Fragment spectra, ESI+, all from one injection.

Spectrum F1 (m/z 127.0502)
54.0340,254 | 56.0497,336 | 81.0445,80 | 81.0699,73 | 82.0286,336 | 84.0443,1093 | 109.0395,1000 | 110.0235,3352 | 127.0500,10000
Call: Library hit: Thymine; C5H6N2O2; [M+H]+; Cc1cnc(O)nc1O. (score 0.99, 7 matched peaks). Elutes at 1.4 min.
Assigned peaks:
m/z 127.0500 C5H7N2O2+ precursor
m/z 110.0235 C5H4NO2+ loss of NH3
m/z 109.0395 C5H5N2O+ loss of H2O
m/z 84.0443 C4H6NO+ loss of HNCO
m/z 82.0286 C4H4NO+ loss of CH3NO
m/z 81.0445 C4H5N2+ loss of CH2O2
m/z 56.0497 C3H6N+ loss of C2HNO2
m/z 54.0340 C3H4N+ loss of C2H3NO2

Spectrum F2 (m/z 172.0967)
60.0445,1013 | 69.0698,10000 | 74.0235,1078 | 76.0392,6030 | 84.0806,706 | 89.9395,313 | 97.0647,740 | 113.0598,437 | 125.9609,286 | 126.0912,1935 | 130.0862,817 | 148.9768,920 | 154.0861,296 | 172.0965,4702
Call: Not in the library, but it fragments like 3,4,5,6-Tetrahydrohippuric acid (O=C(O)C=NC(=O)C1CCCCC1) offset by -12.0000 = -C. Formula C8H13NO3, [M+H]+. The scaffold is a hypothesis. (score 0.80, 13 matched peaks). Elutes at 1.5 min.
Assigned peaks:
m/z 172.0965 C8H14NO3+ precursor
m/z 154.0861 C8H12NO2+ loss of H2O
m/z 130.0862 C6H12NO2+ loss of C2H2O
m/z 126.0912 C7H12NO+ loss of CH2O2
m/z 97.0647 C6H9O+ loss of C2H5NO2
m/z 84.0806 C5H10N+ loss of C3H4O3
m/z 76.0392 C2H6NO2+ loss of C6H8O
m/z 74.0235 C2H4NO2+ loss of C6H10O
m/z 69.0698 C5H9+

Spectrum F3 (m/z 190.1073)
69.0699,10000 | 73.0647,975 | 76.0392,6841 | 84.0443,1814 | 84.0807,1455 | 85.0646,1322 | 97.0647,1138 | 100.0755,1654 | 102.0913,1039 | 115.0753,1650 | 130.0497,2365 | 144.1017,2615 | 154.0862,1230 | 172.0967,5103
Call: The ion is C8H16NO4+. Elutes at 1.5 min.
Assigned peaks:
m/z 172.0967 C8H14NO3+ loss of H2O
m/z 154.0862 C8H12NO2+ loss of 2 H2O
m/z 144.1017 C7H14NO2+ loss of CH2O2
m/z 130.0497 C5H8NO3+ loss of C3H8O
m/z 115.0753 C6H11O2+ loss of C2H5NO2
m/z 102.0913 C5H12NO+ loss of C3H4O3
m/z 100.0755 C5H10NO+ loss of C3H6O3
m/z 97.0647 C6H9O+ loss of C2H7NO3
m/z 85.0646 C5H9O+
m/z 84.0807 C5H10N+
m/z 84.0443 C4H6NO+
m/z 76.0392 C2H6NO2+
m/z 73.0647 C4H9O+
m/z 69.0699 C5H9+

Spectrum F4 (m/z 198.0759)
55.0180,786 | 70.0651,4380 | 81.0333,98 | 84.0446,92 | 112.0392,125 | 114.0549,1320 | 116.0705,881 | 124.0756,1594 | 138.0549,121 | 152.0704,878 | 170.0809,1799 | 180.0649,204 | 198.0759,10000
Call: The ion is C9H12NO4+. Elutes at 1.5 min.
Assigned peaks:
m/z 198.0759 C9H12NO4+ precursor
m/z 180.0649 C9H10NO3+ loss of H2O
m/z 170.0809 C8H12NO3+ loss of CO
m/z 152.0704 C8H10NO2+ loss of CH2O2
m/z 124.0756 C7H10NO+ loss of C2H2O3
m/z 116.0705 C5H10NO2+ loss of C4H2O2
m/z 114.0549 C5H8NO2+ loss of C4H4O2
m/z 70.0651 C4H8N+
m/z 55.0180 C3H3O+

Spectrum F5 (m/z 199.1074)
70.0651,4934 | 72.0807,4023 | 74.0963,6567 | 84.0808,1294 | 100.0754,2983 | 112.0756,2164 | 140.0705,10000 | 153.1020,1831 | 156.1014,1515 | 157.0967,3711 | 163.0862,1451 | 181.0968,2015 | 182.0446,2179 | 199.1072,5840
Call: The ion is C9H15N2O3+. Elutes at 1.5 min.
Assigned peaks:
m/z 199.1072 C9H15N2O3+ precursor
m/z 181.0968 C9H13N2O2+ loss of H2O
m/z 163.0862 C9H11N2O+ loss of 2 H2O
m/z 157.0967 C7H13N2O2+ loss of C2H2O
m/z 156.1014 C8H14NO2+ loss of HNCO
m/z 153.1020 C8H13N2O+ loss of CH2O2
m/z 140.0705 C7H10NO2+ loss of C2H5NO
m/z 112.0756 C6H10NO+ loss of C3H5NO2
m/z 100.0754 C5H10NO+ loss of C4H5NO2
m/z 84.0808 C5H10N+
m/z 74.0963 C4H12N+
m/z 72.0807 C4H10N+
m/z 70.0651 C4H8N+
Structure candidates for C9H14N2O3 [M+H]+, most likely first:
CC(=O)NCCCN1C(=O)CCC1=O (in silico) 11%
not listed 89%

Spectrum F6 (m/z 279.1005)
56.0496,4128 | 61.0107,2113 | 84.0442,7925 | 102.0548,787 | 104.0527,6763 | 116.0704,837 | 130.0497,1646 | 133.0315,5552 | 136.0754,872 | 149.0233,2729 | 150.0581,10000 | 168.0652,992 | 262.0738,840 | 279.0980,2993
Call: [M+H]+, C10H18N2O5S, CSCCC(N=C(O)CCC(N)C(=O)O)C(=O)O, gamma-Glutamylmethionine [level 2]. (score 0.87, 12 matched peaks). Elutes at 1.5 min.
Assigned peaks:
m/z 279.0980 C10H19N2O5S+ precursor
m/z 262.0738 C10H16NO5S+ loss of NH3
m/z 168.0652 C8H10NO3+
m/z 150.0581 C5H12NO2S+
m/z 133.0315 C5H9O2S+
m/z 130.0497 C5H8NO3+
m/z 104.0527 C4H10NS+
m/z 102.0548 C4H8NO2+
m/z 84.0442 C4H6NO+
m/z 61.0107 C2H5S+
m/z 56.0496 C3H6N+

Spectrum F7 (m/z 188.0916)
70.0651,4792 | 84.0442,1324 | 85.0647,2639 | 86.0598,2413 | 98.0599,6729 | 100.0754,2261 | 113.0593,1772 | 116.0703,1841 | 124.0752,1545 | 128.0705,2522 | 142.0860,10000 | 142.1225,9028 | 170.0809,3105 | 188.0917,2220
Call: The ion is C8H14NO4+. Elutes at 1.4 min.
Assigned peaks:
m/z 188.0917 C8H14NO4+ precursor
m/z 170.0809 C8H12NO3+ loss of H2O
m/z 142.0860 C7H12NO2+ loss of CH2O2
m/z 128.0705 C6H10NO2+ loss of C2H4O2
m/z 124.0752 C7H10NO+ loss of CH2O2 + H2O
m/z 116.0703 C5H10NO2+ loss of C3H4O2
m/z 113.0593 C6H9O2+ loss of C2H5NO2
m/z 100.0754 C5H10NO+ loss of C3H4O3
m/z 98.0599 C5H8NO+ loss of C3H6O3
m/z 86.0598 C4H8NO+
m/z 85.0647 C5H9O+
m/z 84.0442 C4H6NO+
m/z 70.0651 C4H8N+

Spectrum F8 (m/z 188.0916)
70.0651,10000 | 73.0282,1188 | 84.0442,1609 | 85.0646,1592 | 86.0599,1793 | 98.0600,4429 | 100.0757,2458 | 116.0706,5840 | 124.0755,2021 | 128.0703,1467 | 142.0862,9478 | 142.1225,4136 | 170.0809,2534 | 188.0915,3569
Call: The ion is C8H14NO4+. Class: Carboxylic acids and derivatives. Elutes at 1.5 min.
Assigned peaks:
m/z 188.0915 C8H14NO4+ precursor
m/z 170.0809 C8H12NO3+ loss of H2O
m/z 142.0862 C7H12NO2+ loss of CH2O2
m/z 128.0703 C6H10NO2+ loss of C2H4O2
m/z 124.0755 C7H10NO+ loss of CH2O2 + H2O
m/z 116.0706 C5H10NO2+ loss of C3H4O2
m/z 100.0757 C5H10NO+ loss of C3H4O3
m/z 98.0600 C5H8NO+ loss of C3H6O3
m/z 86.0599 C4H8NO+
m/z 85.0646 C5H9O+
m/z 84.0442 C4H6NO+
m/z 73.0282 C3H5O2+
m/z 70.0651 C4H8N+

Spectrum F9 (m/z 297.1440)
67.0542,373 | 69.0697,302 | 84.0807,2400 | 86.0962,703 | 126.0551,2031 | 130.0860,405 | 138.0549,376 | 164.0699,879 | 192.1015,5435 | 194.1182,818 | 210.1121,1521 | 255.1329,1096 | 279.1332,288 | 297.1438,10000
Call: C14H21N2O5+; most likely C14H20N2O5 as [M+H]+. No structure assigned. Class: Carboxylic acids and derivatives. Elutes at 1.5 min.
Assigned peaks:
m/z 297.1438 C14H21N2O5+ precursor
m/z 279.1332 C14H19N2O4+ loss of H2O
m/z 255.1329 C12H19N2O4+ loss of C2H2O
m/z 210.1121 C11H16NO3+ loss of C3H5NO2
m/z 194.1182 C11H16NO2+
m/z 192.1015 C11H14NO2+
m/z 164.0699 C9H10NO2+
m/z 138.0549 C7H8NO2+
m/z 130.0860 C6H12NO2+
m/z 126.0551 C6H8NO2+
m/z 86.0962 C5H12N+
m/z 84.0807 C5H10N+
m/z 69.0697 C5H9+
m/z 67.0542 C5H7+
Structure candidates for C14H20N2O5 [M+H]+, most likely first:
CC(=O)NC(CCCCn1cc(O)c(=O)cc1C)C(=O)O (in silico) 7%
CC(=O)NC(CCCCn1ccc(=O)c(O)c1C)C(=O)O (in silico) 5%
CC(=O)NC(CCCCNCC(=O)c1ccco1)C(=O)O (in silico) 4%
not listed 84%

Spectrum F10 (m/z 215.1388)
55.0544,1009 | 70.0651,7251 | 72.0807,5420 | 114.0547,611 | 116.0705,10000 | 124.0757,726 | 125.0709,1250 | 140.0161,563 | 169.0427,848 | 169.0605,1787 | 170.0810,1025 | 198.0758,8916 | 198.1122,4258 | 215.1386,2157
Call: C10H19N2O3+; most likely C10H18N2O3 as [M+H]+. No structure assigned. Elutes at 1.4 min.
Assigned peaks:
m/z 215.1386 C10H19N2O3+ precursor
m/z 198.1122 C10H16NO3+ loss of NH3
m/z 170.0810 C8H12NO3+ loss of C2H7N
m/z 125.0709 C6H9N2O+ loss of C4H10O2
m/z 124.0757 C7H10NO+ loss of C3H9NO2
m/z 116.0705 C5H10NO2+ loss of C5H9NO
m/z 114.0547 C5H8NO2+
m/z 72.0807 C4H10N+
m/z 70.0651 C4H8N+
m/z 55.0544 C4H7+
Structure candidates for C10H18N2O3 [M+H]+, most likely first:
1-(5-aminopentanoyl)pyrrolidine-2-carboxylic acid, NCCCCC(=O)N1CCCC1C(=O)O (in silico) 19%
not listed 81%

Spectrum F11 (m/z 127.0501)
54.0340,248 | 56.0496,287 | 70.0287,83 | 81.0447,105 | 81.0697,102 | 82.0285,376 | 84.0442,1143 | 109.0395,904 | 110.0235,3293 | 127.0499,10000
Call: C5H6N2O2, seen as [M+H]+. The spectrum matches Thymine, Cc1cnc(O)nc1O (MSI level 2). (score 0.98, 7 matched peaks). Elutes at 1.4 min.
Assigned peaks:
m/z 127.0499 C5H7N2O2+ precursor
m/z 110.0235 C5H4NO2+ loss of NH3
m/z 109.0395 C5H5N2O+ loss of H2O
m/z 84.0442 C4H6NO+ loss of HNCO
m/z 82.0285 C4H4NO+ loss of CH3NO
m/z 81.0447 C4H5N2+ loss of CH2O2
m/z 56.0496 C3H6N+ loss of C2HNO2
m/z 54.0340 C3H4N+ loss of C2H3NO2

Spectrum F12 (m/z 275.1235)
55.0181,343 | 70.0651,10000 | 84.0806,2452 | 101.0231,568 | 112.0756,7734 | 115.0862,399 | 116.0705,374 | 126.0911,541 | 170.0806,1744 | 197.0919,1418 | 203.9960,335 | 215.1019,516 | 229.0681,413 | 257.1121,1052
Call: C11H19N2O6+; most likely C11H18N2O6 as [M+H]+. No structure assigned. Elutes at 1.4 min.
Assigned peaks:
m/z 257.1121 C11H17N2O5+ loss of H2O
m/z 215.1019 C9H15N2O4+ loss of C2H4O2
m/z 197.0919 C9H13N2O3+ loss of C2H6O3
m/z 170.0806 C8H12NO3+
m/z 126.0911 C7H12NO+
m/z 112.0756 C6H10NO+
m/z 101.0231 C4H5O3+
m/z 84.0806 C5H10N+
m/z 70.0651 C4H8N+
Structure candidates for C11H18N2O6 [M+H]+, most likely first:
CC(=O)NCCCC(NC(=O)CCC(=O)O)C(=O)O (in silico) 19%
CC(=O)NC(CCCNC(=O)CCC(=O)O)C(=O)O (in silico) 5%
not listed 76%

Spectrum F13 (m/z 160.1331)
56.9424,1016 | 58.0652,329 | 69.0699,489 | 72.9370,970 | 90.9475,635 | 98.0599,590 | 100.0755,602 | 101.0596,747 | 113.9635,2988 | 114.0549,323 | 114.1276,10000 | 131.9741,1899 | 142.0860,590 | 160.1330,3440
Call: The ion is C8H18NO2+. Elutes at 1.4 min.
Assigned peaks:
m/z 160.1330 C8H18NO2+ precursor
m/z 114.1276 C7H16N+ loss of CH2O2
m/z 101.0596 C5H9O2+ loss of C3H9N
m/z 100.0755 C5H10NO+ loss of C3H8O
m/z 98.0599 C5H8NO+ loss of C3H10O
m/z 69.0699 C5H9+ loss of C3H9NO2

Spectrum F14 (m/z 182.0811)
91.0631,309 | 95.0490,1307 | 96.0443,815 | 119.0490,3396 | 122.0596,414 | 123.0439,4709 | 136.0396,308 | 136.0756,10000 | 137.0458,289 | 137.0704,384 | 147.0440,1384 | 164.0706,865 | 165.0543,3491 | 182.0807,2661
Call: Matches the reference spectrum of Tyrosine. Formula C9H11NO3, ion [M+H]+, structure C(N)(Cc1ccc(O)cc1)C(=O)O. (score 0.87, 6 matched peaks). Elutes at 1.5 min.
Assigned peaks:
m/z 182.0807 C9H12NO3+ precursor
m/z 165.0543 C9H9O3+ loss of NH3
m/z 147.0440 C9H7O2+ loss of H2O + NH3
m/z 136.0756 C8H10NO+ loss of CH2O2
m/z 123.0439 C7H7O2+ loss of C2H5NO
m/z 119.0490 C8H7O+ loss of CH5NO2
m/z 95.0490 C6H7O+ loss of C3H5NO2

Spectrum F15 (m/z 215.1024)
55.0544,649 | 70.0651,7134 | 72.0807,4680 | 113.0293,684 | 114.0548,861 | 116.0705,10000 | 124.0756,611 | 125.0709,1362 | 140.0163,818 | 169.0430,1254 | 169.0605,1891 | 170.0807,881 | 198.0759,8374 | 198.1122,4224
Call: C9H15N2O4+; most likely C9H14N2O4 as [M+H]+. No structure assigned. Class: Carboxylic acids and derivatives. Elutes at 1.4 min.
Assigned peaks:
m/z 198.0759 C9H12NO4+ loss of NH3
m/z 170.0807 C8H12NO3+ loss of CH3NO
m/z 169.0605 C7H9N2O3+ loss of C2H6O
m/z 125.0709 C6H9N2O+ loss of C3H6O3
m/z 124.0756 C7H10NO+ loss of C2H5NO3
m/z 116.0705 C5H10NO2+ loss of C4H5NO2
m/z 114.0548 C5H8NO2+
m/z 72.0807 C4H10N+
m/z 70.0651 C4H8N+
m/z 55.0544 C4H7+
Structure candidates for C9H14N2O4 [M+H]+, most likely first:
NC(=O)CCC(=O)N1CCCC1C(=O)O (in silico) 18%
not listed 82%

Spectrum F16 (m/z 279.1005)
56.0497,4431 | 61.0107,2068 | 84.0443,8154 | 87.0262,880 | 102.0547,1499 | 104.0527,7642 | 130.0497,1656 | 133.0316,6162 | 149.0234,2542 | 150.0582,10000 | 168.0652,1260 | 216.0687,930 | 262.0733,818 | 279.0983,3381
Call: Putatively gamma-Glutamylmethionine (C10H18N2O5S, [M+H]+): C(CCSC)(N=C(O)CCC(N)C(=O)O)C(=O)O. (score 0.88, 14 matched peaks). Elutes at 1.5 min.
Assigned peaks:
m/z 279.0983 C10H19N2O5S+ precursor
m/z 262.0733 C10H16NO5S+ loss of NH3
m/z 216.0687 C9H14NO3S+ loss of CH5NO2
m/z 168.0652 C8H10NO3+
m/z 150.0582 C5H12NO2S+
m/z 133.0316 C5H9O2S+
m/z 130.0497 C5H8NO3+
m/z 104.0527 C4H10NS+
m/z 102.0547 C4H8NO2+
m/z 87.0262 C4H7S+
m/z 84.0443 C4H6NO+
m/z 61.0107 C2H5S+
m/z 56.0497 C3H6N+

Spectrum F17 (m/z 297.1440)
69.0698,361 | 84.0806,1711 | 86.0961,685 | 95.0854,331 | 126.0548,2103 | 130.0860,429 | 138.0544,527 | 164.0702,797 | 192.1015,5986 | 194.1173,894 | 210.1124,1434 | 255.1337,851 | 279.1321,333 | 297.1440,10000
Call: C14H21N2O5+; most likely C14H20N2O5 as [M+H]+. No structure assigned. Elutes at 1.6 min.
Assigned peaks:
m/z 297.1440 C14H21N2O5+ precursor
m/z 255.1337 C12H19N2O4+ loss of C2H2O
m/z 210.1124 C11H16NO3+ loss of C3H5NO2
m/z 194.1173 C11H16NO2+
m/z 192.1015 C11H14NO2+
m/z 164.0702 C9H10NO2+
m/z 138.0544 C7H8NO2+
m/z 130.0860 C6H12NO2+
m/z 126.0548 C6H8NO2+
m/z 95.0854 C7H11+
m/z 86.0961 C5H12N+
m/z 84.0806 C5H10N+
m/z 69.0698 C5H9+
Structure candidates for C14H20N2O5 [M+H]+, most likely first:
CC(=O)NC(CCCCn1cc(O)c(=O)cc1C)C(=O)O (in silico) 7%
CC(=O)NC(CCCCn1ccc(=O)c(O)c1C)C(=O)O (in silico) 5%
CC(=O)NC(CCCCNCC(=O)c1ccco1)C(=O)O (in silico) 4%
not listed 84%

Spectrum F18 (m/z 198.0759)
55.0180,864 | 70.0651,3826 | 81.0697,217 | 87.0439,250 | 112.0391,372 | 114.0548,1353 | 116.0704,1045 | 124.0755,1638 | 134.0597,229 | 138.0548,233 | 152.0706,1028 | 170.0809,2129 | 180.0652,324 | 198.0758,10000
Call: The ion is C9H12NO4+. Class: Carboxylic acids and derivatives. Elutes at 1.5 min.
Assigned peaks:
m/z 198.0758 C9H12NO4+ precursor
m/z 180.0652 C9H10NO3+ loss of H2O
m/z 170.0809 C8H12NO3+ loss of CO
m/z 152.0706 C8H10NO2+ loss of CH2O2
m/z 138.0548 C7H8NO2+ loss of C2H4O2
m/z 134.0597 C8H8NO+ loss of CH2O2 + H2O
m/z 124.0755 C7H10NO+ loss of C2H2O3
m/z 116.0704 C5H10NO2+ loss of C4H2O2
m/z 114.0548 C5H8NO2+ loss of C4H4O2
m/z 112.0391 C5H6NO2+ loss of C4H6O2
m/z 87.0439 C4H7O2+
m/z 81.0697 C6H9+
m/z 70.0651 C4H8N+
m/z 55.0180 C3H3O+

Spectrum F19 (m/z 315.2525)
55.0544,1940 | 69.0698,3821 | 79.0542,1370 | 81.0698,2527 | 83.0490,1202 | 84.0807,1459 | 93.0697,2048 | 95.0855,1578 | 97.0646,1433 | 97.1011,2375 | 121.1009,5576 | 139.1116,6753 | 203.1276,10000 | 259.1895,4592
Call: Level 2: Dibutyl sebacate | C18H34O4 | [M+H]+ | CCCCOC(=O)CCCCCCCCC(=O)OCCCC. Elutes at 1.4 min.
Assigned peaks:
m/z 259.1895 C14H27O4+ loss of C4H8
m/z 203.1276 C10H19O4+
m/z 139.1116 C9H15O+
m/z 121.1009 C9H13+
m/z 97.1011 C7H13+
m/z 97.0646 C6H9O+
m/z 95.0855 C7H11+
m/z 93.0697 C7H9+
m/z 83.0490 C5H7O+
m/z 81.0698 C6H9+
m/z 79.0542 C6H7+
m/z 69.0698 C5H9+
m/z 55.0544 C4H7+

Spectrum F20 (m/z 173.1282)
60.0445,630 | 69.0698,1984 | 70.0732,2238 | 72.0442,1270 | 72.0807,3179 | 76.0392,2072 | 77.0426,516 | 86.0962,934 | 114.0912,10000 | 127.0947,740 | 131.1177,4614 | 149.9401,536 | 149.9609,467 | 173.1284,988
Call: Level 3: C8H16N2O2 | [M+H]+ | N-(4-acetamidobutyl)acetamide or isomer | C(CCCNC(C)=O)NC(C)=O. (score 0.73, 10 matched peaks). Elutes at 1.5 min.
Assigned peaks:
m/z 173.1284 C8H17N2O2+ precursor
m/z 131.1177 C6H15N2O+ loss of C2H2O
m/z 114.0912 C6H12NO+ loss of C2H5NO
m/z 86.0962 C5H12N+ loss of C3H5NO2
m/z 72.0807 C4H10N+
m/z 72.0442 C3H6NO+
m/z 60.0445 C2H6NO+

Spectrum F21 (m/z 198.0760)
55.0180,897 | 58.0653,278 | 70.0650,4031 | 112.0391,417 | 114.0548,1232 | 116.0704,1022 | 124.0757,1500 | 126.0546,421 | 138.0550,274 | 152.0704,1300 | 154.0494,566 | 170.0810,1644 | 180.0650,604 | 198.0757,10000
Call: The ion is C9H12NO4+. Elutes at 1.4 min.
Assigned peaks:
m/z 198.0757 C9H12NO4+ precursor
m/z 180.0650 C9H10NO3+ loss of H2O
m/z 170.0810 C8H12NO3+ loss of CO
m/z 154.0494 C7H8NO3+ loss of C2H4O
m/z 152.0704 C8H10NO2+ loss of CH2O2
m/z 138.0550 C7H8NO2+ loss of C2H4O2
m/z 126.0546 C6H8NO2+ loss of C3H4O2
m/z 124.0757 C7H10NO+ loss of C2H2O3
m/z 116.0704 C5H10NO2+ loss of C4H2O2
m/z 114.0548 C5H8NO2+ loss of C4H4O2
m/z 112.0391 C5H6NO2+ loss of C4H6O2
m/z 70.0650 C4H8N+
m/z 58.0653 C3H8N+
m/z 55.0180 C3H3O+

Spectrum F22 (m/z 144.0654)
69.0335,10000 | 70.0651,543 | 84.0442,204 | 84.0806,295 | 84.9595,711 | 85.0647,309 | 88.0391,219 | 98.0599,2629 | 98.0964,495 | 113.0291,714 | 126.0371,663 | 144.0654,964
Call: The ion is C6H10NO3+. Class: Carboxylic acids and derivatives. Elutes at 1.5 min.
Assigned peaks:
m/z 144.0654 C6H10NO3+ precursor
m/z 98.0599 C5H8NO+ loss of CH2O2
m/z 70.0651 C4H8N+ loss of C2H2O3
m/z 69.0335 C4H5O+ loss of C2H5NO2
Structure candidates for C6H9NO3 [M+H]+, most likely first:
2-(2-methylprop-2-enoylamino)acetic acid, C=C(C)C(=O)NCC(=O)O 19%
2-Butenoylglycine, CC=CC(=O)NCC(=O)O 8%
not listed 73%

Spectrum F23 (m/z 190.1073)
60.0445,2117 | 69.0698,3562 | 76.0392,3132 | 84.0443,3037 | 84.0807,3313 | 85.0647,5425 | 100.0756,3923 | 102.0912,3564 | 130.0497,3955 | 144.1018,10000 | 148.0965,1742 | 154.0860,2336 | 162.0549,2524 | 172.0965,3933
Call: The ion is C8H16NO4+. Elutes at 1.4 min.
Assigned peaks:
m/z 172.0965 C8H14NO3+ loss of H2O
m/z 154.0860 C8H12NO2+ loss of 2 H2O
m/z 148.0965 C6H14NO3+ loss of C2H2O
m/z 144.1018 C7H14NO2+ loss of CH2O2
m/z 130.0497 C5H8NO3+ loss of C3H8O
m/z 102.0912 C5H12NO+ loss of C3H4O3
m/z 100.0756 C5H10NO+ loss of C3H6O3
m/z 85.0647 C5H9O+
m/z 84.0807 C5H10N+
m/z 84.0443 C4H6NO+
m/z 76.0392 C2H6NO2+
m/z 69.0698 C5H9+
m/z 60.0445 C2H6NO+

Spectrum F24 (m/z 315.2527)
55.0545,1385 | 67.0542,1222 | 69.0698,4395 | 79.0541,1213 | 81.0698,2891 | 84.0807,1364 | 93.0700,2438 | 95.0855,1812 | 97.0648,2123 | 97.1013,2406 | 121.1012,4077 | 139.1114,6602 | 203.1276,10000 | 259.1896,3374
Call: Dibutyl sebacate, C18H34O4, [M+H]+, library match (level 2). SMILES C(CC)COC(=O)CCCCCCCCC(=O)OCCCC. Elutes at 1.5 min.
Assigned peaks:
m/z 259.1896 C14H27O4+ loss of C4H8
m/z 203.1276 C10H19O4+
m/z 139.1114 C9H15O+
m/z 121.1012 C9H13+
m/z 97.1013 C7H13+
m/z 97.0648 C6H9O+
m/z 95.0855 C7H11+
m/z 93.0700 C7H9+
m/z 81.0698 C6H9+
m/z 79.0541 C6H7+
m/z 69.0698 C5H9+
m/z 67.0542 C5H7+
m/z 55.0545 C4H7+

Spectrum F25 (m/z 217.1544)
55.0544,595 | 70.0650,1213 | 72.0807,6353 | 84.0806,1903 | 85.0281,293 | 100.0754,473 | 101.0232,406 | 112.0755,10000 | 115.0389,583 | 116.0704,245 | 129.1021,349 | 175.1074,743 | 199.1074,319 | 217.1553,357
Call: C10H21N2O3+; most likely C10H20N2O3 as [M+H]+. No structure assigned. Class: Carboxylic acids and derivatives. Elutes at 1.4 min.
Assigned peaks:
m/z 217.1553 C10H21N2O3+ precursor
m/z 175.1074 C7H15N2O3+ loss of C3H6
m/z 115.0389 C5H7O3+
m/z 112.0755 C6H10NO+
m/z 101.0232 C4H5O3+
m/z 100.0754 C5H10NO+
m/z 84.0806 C5H10N+
m/z 72.0807 C4H10N+
m/z 70.0650 C4H8N+
m/z 55.0544 C4H7+

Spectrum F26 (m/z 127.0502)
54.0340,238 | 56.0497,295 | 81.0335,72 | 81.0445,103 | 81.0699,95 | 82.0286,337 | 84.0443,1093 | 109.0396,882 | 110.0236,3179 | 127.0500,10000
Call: [M+H]+ of Thymine (C5H6N2O2); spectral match. Cc1cnc(O)nc1O. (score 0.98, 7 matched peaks). Elutes at 1.5 min.
Assigned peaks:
m/z 127.0500 C5H7N2O2+ precursor
m/z 110.0236 C5H4NO2+ loss of NH3
m/z 109.0396 C5H5N2O+ loss of H2O
m/z 84.0443 C4H6NO+ loss of HNCO
m/z 82.0286 C4H4NO+ loss of CH3NO
m/z 81.0445 C4H5N2+ loss of CH2O2
m/z 56.0497 C3H6N+ loss of C2HNO2
m/z 54.0340 C3H4N+ loss of C2H3NO2

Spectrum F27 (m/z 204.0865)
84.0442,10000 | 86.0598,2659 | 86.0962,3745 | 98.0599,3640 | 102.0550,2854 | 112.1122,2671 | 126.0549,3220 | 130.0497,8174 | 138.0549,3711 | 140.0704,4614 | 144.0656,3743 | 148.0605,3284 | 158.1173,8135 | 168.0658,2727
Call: C8H14NO5+; most likely C8H13NO5 as [M+H]+. No structure assigned. Elutes at 1.4 min.
Assigned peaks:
m/z 168.0658 C8H10NO3+ loss of 2 H2O
m/z 148.0605 C5H10NO4+ loss of C3H4O
m/z 144.0656 C6H10NO3+ loss of C2H4O2
m/z 140.0704 C7H10NO2+ loss of CH2O2 + H2O
m/z 138.0549 C7H8NO2+ loss of CH6O3
m/z 130.0497 C5H8NO3+ loss of C3H6O2
m/z 126.0549 C6H8NO2+ loss of C2H6O3
m/z 102.0550 C4H8NO2+
m/z 98.0599 C5H8NO+
m/z 86.0962 C5H12N+
m/z 86.0598 C4H8NO+
m/z 84.0442 C4H6NO+
Structure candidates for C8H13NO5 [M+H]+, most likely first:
2-(propanoylamino)pentanedioic acid, CCC(=O)NC(CCC(=O)O)C(=O)O 24%
not listed 76%

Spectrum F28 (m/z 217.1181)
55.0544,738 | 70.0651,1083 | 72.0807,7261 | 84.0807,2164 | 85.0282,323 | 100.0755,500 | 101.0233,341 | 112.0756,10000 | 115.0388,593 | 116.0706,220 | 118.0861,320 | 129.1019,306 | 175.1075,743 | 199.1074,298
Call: Level 3: C9H16N2O4 | [M+H]+ | 2,5-Bis(acetylamino)pentanoic acid or isomer | CC(=O)NCCCC(NC(C)=O)C(=O)O. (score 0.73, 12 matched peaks). Elutes at 1.4 min.
Assigned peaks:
m/z 199.1074 C9H15N2O3+ loss of H2O
m/z 175.1075 C7H15N2O3+ loss of C2H2O
m/z 129.1019 C6H13N2O+ loss of C3H4O3
m/z 116.0706 C5H10NO2+
m/z 112.0756 C6H10NO+
m/z 85.0282 C4H5O2+
m/z 84.0807 C5H10N+
m/z 72.0807 C4H10N+
m/z 70.0651 C4H8N+

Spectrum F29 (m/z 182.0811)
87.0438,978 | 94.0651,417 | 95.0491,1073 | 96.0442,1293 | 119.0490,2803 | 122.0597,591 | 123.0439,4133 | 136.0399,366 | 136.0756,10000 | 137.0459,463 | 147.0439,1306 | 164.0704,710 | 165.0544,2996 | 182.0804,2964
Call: Formula C9H11NO3, ion [M+H]+. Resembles Tyrosine (NC(Cc1ccc(O)cc1)C(=O)O) but not peak for peak; possibly an isomer. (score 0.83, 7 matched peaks). Elutes at 1.4 min.
Assigned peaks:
m/z 182.0804 C9H12NO3+ precursor
m/z 165.0544 C9H9O3+ loss of NH3
m/z 147.0439 C9H7O2+ loss of H2O + NH3
m/z 136.0756 C8H10NO+ loss of CH2O2
m/z 123.0439 C7H7O2+ loss of C2H5NO
m/z 119.0490 C8H7O+ loss of CH5NO2
m/z 95.0491 C6H7O+ loss of C3H5NO2

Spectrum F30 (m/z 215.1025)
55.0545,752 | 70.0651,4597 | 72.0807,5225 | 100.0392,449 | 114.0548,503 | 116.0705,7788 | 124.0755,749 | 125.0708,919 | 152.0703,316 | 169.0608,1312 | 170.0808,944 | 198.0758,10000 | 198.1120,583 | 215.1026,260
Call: C9H15N2O4+; most likely C9H14N2O4 as [M+H]+. No structure assigned. Elutes at 1.5 min.
Assigned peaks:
m/z 215.1026 C9H15N2O4+ precursor
m/z 198.0758 C9H12NO4+ loss of NH3
m/z 170.0808 C8H12NO3+ loss of CH3NO
m/z 169.0608 C7H9N2O3+ loss of C2H6O
m/z 125.0708 C6H9N2O+ loss of C3H6O3
m/z 124.0755 C7H10NO+ loss of C2H5NO3
m/z 116.0705 C5H10NO2+ loss of C4H5NO2
m/z 114.0548 C5H8NO2+
m/z 100.0392 C4H6NO2+
m/z 72.0807 C4H10N+
m/z 70.0651 C4H8N+
m/z 55.0545 C4H7+
Structure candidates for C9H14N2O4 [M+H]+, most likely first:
NC(=O)CCC(=O)N1CCCC1C(=O)O (in silico) 18%
not listed 82%

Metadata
Sample origin: Mus musculus
MS platform: Q Exactive
Study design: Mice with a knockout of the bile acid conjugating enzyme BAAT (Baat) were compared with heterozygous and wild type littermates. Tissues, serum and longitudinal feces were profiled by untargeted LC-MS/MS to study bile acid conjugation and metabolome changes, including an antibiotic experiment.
Genotype: heterozygous Baat knockout
Extract: 70% methanol
Material: feces
Title: BAAT knockout mouse metabolome
Keywords: Mouse, bile acid, BAAT
